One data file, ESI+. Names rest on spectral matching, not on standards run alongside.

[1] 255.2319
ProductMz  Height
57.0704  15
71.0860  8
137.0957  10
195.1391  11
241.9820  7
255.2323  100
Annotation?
Ion formula C16H31O2+; adduct and structure open. tR 606 s.
Structure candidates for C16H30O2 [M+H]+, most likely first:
  6-ethyldecan-5-yl 2-methylprop-2-enoate, C=C(C)C(=O)OC(CCCC)C(CC)CCCC 8%
  (3-butyl-3-methyloctan-2-yl) prop-2-enoate, C=CC(=O)OC(C)C(C)(CCCC)CCCCC 5%
  not listed 87%

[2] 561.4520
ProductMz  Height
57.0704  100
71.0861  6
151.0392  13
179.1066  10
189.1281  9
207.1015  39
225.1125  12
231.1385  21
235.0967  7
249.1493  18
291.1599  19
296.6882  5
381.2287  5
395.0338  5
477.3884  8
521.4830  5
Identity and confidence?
C35H61O5+; most likely C35H60O5 as [M+H]+. No structure assigned. tR 609 s.

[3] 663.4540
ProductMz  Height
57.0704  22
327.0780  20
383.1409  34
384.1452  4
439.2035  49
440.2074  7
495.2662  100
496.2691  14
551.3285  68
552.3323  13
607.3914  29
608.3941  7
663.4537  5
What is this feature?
Level 2: Tris(2,4-di-tert-butylphenyl)phosphate | C42H63O4P | [M+H]+ | CC(C)(C)c1ccc(OP(=O)(Oc2ccc(C(C)(C)C)cc2C(C)(C)C)Oc2ccc(C(C)(C)C)cc2C(C)(C)C)c(C(C)(C)C)c1 A positional isomer or stereoisomer could give the same spectrum. tR 623 s.

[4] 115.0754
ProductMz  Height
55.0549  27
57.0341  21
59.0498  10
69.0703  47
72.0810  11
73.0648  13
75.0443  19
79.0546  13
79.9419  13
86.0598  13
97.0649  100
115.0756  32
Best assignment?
C6H11O2+; most likely C6H10O2 as [M+H]+. No structure assigned. tR 636 s.
Structure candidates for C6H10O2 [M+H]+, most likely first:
  Hexane-2,5-dione, CC(=O)CCC(C)=O 19%
  4-hydroxyhex-4-en-2-one, CC=C(O)CC(C)=O 8%
  1-prop-1-en-2-yloxypropan-2-one, C=C(C)OCC(C)=O 4%
  not listed 69%

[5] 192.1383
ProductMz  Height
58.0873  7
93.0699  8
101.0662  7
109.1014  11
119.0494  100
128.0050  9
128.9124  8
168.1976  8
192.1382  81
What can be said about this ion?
Ion formula C12H18NO+; adduct and structure open. tR 698 s.

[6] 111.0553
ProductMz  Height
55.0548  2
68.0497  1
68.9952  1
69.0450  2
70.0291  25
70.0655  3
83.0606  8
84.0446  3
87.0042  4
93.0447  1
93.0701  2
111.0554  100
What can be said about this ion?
Ion formula C5H7N2O+; adduct and structure open. tR 707 s.

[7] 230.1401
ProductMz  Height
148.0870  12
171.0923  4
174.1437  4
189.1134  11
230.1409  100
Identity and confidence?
Ion formula C12H16N5+; adduct and structure open. tR 708 s.

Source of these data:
Mass spectrometer: Q Exactive
Run type: standard
Treatment: iron added
Dataset: Cheese culture extracts 20190516
